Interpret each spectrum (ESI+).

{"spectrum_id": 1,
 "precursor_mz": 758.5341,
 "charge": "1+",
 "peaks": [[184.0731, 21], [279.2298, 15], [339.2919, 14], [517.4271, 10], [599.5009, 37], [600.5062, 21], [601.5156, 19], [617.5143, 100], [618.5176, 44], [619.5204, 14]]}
Ion formula C41H77NO9P+; adduct and structure open. Likely class: Glycerophospholipids. Retention time: 603 s.
Peaks: 184.0731: C5H15NO4P+; 279.2298: C18H31O2+; 517.4271: C33H57O4+; 599.5009: C39H67O4+ (C2H10NO5P lost); 600.5062: C35H71NO4P+ (C6H6O5 lost); 601.5156: C39H69O4+ (C2H8NO5P lost); 617.5143: C39H69O5+ (C2H8NO4P lost)

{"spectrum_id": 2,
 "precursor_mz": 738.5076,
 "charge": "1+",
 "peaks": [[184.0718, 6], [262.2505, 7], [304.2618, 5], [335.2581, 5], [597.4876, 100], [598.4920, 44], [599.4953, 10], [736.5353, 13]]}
Ion formula C41H73NO8P+; adduct and structure open. Likely class: Glycerophospholipids. Retention time: 607 s.
Peaks: 184.0718: C5H15NO4P+; 262.2505: C18H32N+; 304.2618: C20H34NO+; 335.2581: C21H35O3+; 597.4876: C39H65O4+ (C2H8NO4P lost)

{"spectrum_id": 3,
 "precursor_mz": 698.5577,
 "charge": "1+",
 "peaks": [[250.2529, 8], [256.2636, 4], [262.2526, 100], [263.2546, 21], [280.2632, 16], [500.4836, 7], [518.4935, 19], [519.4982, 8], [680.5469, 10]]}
Ion C40H76NO8+, likely [M+H]+ of C40H75NO8; structure open. Likely class: Sphingolipids. Retention time: 609 s.
Peaks: 250.2529: C17H32N+; 256.2636: C16H34NO+; 262.2526: C18H32N+; 280.2632: C18H34NO+; 500.4836: C34H62NO+ (C6H14O7 lost); 518.4935: C34H64NO2+ (C6H12O6 lost); 680.5469: C40H74NO7+ (H2O lost)

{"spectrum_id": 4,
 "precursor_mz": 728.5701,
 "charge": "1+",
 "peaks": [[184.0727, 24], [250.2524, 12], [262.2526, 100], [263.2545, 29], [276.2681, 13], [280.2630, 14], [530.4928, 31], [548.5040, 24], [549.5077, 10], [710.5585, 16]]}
Ion C41H78NO9+, likely [M+H]+ of C41H77NO9; structure open. Likely class: Sphingolipids. Retention time: 612 s.
Peaks: 250.2524: C17H32N+; 262.2526: C18H32N+; 276.2681: C19H34N+; 280.2630: C18H34NO+; 530.4928: C35H64NO2+ (C6H14O7 lost); 548.5040: C35H66NO3+ (C6H12O6 lost); 710.5585: C41H76NO8+ (H2O lost)

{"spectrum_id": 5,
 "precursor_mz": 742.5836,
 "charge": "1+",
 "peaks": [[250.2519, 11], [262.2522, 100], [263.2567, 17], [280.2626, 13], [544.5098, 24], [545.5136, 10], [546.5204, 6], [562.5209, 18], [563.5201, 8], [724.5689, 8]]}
Ion C42H80NO9+, likely [M+H]+ of C42H79NO9; structure open. Likely class: Sphingolipids. Retention time: 629 s.
Peaks: 250.2519: C17H32N+; 262.2522: C18H32N+; 280.2626: C18H34NO+; 544.5098: C36H66NO2+ (C6H14O7 lost); 546.5204: C36H68NO2+ (C6H12O7 lost); 562.5209: C36H68NO3+ (C6H12O6 lost); 563.5201: C40H67O+ (C2H13NO8 lost); 724.5689: C42H78NO8+ (H2O lost)

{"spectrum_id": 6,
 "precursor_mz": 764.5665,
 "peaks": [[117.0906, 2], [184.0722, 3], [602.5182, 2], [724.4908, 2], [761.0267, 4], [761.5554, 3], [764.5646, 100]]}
Unknown. Retention time: 630 s.

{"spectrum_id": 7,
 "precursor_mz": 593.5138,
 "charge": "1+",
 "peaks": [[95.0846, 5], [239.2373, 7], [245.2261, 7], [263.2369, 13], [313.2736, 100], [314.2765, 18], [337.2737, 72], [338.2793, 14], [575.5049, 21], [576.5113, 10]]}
Ion C37H69O5+, likely [M+H]+ of C37H68O5; structure open. Likely class: Glycerolipids. Retention time: 635 s.
Peaks: 95.0846: C7H11+; 239.2373: C16H31O+; 245.2261: C18H29+; 263.2369: C18H31O+; 313.2736: C19H37O3+; 337.2737: C21H37O3+; 575.5049: C37H67O4+ (H2O lost)

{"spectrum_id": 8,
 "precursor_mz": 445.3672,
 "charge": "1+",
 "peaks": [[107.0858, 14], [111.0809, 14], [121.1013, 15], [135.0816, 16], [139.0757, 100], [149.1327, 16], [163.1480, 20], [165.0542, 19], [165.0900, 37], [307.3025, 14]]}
Ion formula C29H49O3+; adduct and structure open. Retention time: 642 s.
Peaks: 107.0858: C8H11+; 111.0809: C7H11O+; 121.1013: C9H13+; 139.0757: C8H11O2+; 149.1327: C11H17+; 163.1480: C12H19+; 165.0542: C9H9O3+; 165.0900: C10H13O2+

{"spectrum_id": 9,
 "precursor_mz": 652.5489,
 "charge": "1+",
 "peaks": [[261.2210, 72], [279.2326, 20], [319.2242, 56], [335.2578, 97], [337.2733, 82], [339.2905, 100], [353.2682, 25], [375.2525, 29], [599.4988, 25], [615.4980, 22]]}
Ion formula C39H74NO6+; adduct and structure open. Retention time: 648 s.
Peaks: 261.2210: C18H29O+; 279.2326: C18H31O2+; 319.2242: C20H31O3+; 335.2578: C21H35O3+; 337.2733: C21H37O3+; 353.2682: C21H37O4+; 599.4988: C39H67O4+ (2 H2O + NH3 lost)

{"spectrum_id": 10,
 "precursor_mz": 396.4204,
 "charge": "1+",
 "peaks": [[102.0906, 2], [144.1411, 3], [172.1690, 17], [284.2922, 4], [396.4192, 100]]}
Ion formula C26H54NO+; adduct and structure open. Likely class: Fatty Acyls. Retention time: 650 s.
Ranked candidates for C26H53NO [M+H]+: 0.12 N-hexadecyldecanamide, CCCCCCCCCCCCCCCCNC(=O)CCCCCCCCC; 0.07 16-methyl-N-octylheptadecanamide, CCCCCCCCNC(=O)CCCCCCCCCCCCCCC(C)C; 0.04 N-octyloctadecanamide, CCCCCCCCCCCCCCCCCC(=O)NCCCCCCCC; 0.77 something else
Peaks: 102.0906: C5H12NO+; 172.1690: C10H22NO+; 284.2922: C18H38NO+ (C8H16 lost); 396.4192: C26H54NO+ (precursor)

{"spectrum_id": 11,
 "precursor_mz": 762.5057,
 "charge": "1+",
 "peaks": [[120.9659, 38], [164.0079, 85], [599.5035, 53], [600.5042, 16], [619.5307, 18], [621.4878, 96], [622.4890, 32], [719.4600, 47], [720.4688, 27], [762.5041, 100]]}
Ion C41H74NNaO8P+, likely [M+Na]+ of C41H74NO8P; structure open. Likely class: Glycerophospholipids. Retention time: 654 s.
Peaks: 164.0079: C2H8NNaO4P+; 619.5307: C39H71O5+ (C2H3NNaO3P lost); 719.4600: C39H69NaO8P+ (C2H5N lost); 762.5041: C41H74NNaO8P+ (precursor)

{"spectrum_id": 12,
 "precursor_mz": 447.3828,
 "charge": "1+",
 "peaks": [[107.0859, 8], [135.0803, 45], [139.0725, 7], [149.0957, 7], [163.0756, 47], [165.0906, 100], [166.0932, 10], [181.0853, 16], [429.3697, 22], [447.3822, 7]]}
Ion formula C29H51O3+; adduct and structure open. Likely class: Prenol lipids. Retention time: 657 s.
Peaks: 107.0859: C8H11+; 135.0803: C9H11O+; 149.0957: C10H13O+; 163.0756: C10H11O2+; 165.0906: C10H13O2+; 181.0853: C10H13O3+; 429.3697: C29H49O2+ (H2O lost); 447.3822: C29H51O3+ (precursor)

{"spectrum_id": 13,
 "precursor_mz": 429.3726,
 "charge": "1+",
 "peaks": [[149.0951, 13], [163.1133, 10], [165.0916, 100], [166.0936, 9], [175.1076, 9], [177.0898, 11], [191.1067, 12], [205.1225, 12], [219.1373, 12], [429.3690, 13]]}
Ion formula C29H49O2+; adduct and structure open. Likely class: Prenol lipids. Retention time: 673 s.
Ranked candidates for C29H48O2 [M+H]+: 0.26 Cc1c(C)c2c(c(C)c1O)CCC(C)(C=CCC(C)CCCC(C)CCCC(C)C)O2; 0.74 something else
Peaks: 149.0951: C10H13O+; 165.0916: C10H13O2+; 177.0898: C11H13O2+; 191.1067: C12H15O2+; 205.1225: C13H17O2+; 219.1373: C14H19O2+; 429.3690: C29H49O2+ (precursor)

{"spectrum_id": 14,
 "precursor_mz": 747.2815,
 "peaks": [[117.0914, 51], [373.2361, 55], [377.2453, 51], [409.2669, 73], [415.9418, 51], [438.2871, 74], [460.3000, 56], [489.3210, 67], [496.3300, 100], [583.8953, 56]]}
Unassigned. Retention time: 687 s.

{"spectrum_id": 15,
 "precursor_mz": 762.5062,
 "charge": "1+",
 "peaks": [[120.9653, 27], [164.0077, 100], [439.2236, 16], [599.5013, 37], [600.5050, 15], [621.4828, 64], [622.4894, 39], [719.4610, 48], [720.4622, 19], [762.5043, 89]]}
Ion C41H74NNaO8P+, likely [M+Na]+ of C41H74NO8P; structure open. Likely class: Glycerophospholipids. Retention time: 688 s.
Peaks: 164.0077: C2H8NNaO4P+; 621.4828: C39H66NaO4+ (C2H8NO4P lost); 719.4610: C39H69NaO8P+ (C2H5N lost); 762.5043: C41H74NNaO8P+ (precursor)

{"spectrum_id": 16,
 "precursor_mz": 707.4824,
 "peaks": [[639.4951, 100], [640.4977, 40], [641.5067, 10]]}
Not annotated. Retention time: 691 s.

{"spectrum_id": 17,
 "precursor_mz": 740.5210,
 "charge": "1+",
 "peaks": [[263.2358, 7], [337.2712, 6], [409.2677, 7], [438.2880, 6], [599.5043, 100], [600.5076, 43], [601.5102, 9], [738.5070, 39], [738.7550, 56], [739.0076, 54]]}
Level 3: PE 36:4 | C41H74NO8P | [M+H]+. Retention time: 702 s.
Peaks: 263.2358: C18H31O+; 337.2712: C21H37O3+; 409.2677: C20H42O6P+; 599.5043: C39H67O4+ (C2H8NO4P lost)

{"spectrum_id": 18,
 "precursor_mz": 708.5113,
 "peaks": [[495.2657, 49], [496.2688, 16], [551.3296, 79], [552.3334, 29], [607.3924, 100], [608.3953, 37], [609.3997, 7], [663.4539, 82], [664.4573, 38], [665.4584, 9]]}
Not annotated. Retention time: 705 s.

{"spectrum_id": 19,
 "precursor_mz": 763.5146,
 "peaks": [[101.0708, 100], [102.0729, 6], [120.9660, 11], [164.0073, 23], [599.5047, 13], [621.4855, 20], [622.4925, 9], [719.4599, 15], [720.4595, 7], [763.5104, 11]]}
No annotation. Retention time: 706 s.

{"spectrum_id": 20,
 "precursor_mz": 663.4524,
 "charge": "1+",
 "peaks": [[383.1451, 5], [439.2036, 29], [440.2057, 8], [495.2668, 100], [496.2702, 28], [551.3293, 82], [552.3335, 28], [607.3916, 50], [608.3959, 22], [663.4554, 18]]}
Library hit: Tris(2,4-di-tert-butylphenyl)phosphate; C42H63O4P; [M+H]+; CC(C)(C)c1ccc(OP(=O)(Oc2ccc(C(C)(C)C)cc2C(C)(C)C)Oc2ccc(C(C)(C)C)cc2C(C)(C)C)c(C(C)(C)C)c1. (Organic acids and derivatives > Organic phosphoric acids and derivatives) May be an in-source fragment of scan 18. Retention time: 706 s.
Peaks: 439.2036: C26H32O4P+; 495.2668: C30H40O4P+ (C12H24 lost); 551.3293: C34H48O4P+ (C8H16 lost); 607.3916: C38H56O4P+ (C4H8 lost); 663.4554: C42H64O4P+ (precursor)

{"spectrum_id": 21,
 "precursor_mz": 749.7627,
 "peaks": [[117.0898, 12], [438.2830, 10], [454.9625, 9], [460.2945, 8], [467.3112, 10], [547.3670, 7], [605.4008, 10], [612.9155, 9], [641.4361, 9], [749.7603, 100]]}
Not annotated. Retention time: 710 s.

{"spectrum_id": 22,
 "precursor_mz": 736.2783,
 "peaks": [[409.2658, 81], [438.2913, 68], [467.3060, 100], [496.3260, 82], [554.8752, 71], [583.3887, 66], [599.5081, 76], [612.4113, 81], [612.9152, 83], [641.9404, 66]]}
No annotation. Retention time: 743 s.

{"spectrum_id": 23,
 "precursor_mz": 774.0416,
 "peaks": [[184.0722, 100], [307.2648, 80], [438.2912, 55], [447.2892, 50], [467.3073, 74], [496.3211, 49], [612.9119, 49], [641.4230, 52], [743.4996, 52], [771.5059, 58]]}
No annotation. Retention time: 780 s.

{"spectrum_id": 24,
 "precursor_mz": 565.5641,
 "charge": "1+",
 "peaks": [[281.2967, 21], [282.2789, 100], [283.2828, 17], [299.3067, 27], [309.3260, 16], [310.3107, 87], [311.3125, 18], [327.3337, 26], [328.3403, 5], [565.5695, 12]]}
Ion C36H73N2O2+, likely [M+H]+ of C36H72N2O2; structure open. Likely class: Fatty Acyls. Retention time: 786 s.
Ranked candidates for C36H72N2O2 [M+H]+: 0.56 N-[2-(hexadecanoylamino)ethyl]octadecanamide, CCCCCCCCCCCCCCCCCC(=O)NCCNC(=O)CCCCCCCCCCCCCCC; 0.44 something else
Peaks: 282.2789: C18H36NO+; 299.3067: C18H39N2O+; 309.3260: C20H41N2+; 310.3107: C20H40NO+; 327.3337: C20H43N2O+; 565.5695: C36H73N2O2+ (precursor)

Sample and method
Source given for the study: food metagenome
Instrument: maXis
Preparation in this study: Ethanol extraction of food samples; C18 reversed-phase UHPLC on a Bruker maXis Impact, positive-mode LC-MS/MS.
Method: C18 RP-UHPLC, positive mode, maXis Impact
Food group: Almond_butter
Extract: ethanol
Material: Honey almond butter
Title: GFOP - Food - Plate15 grain
Repository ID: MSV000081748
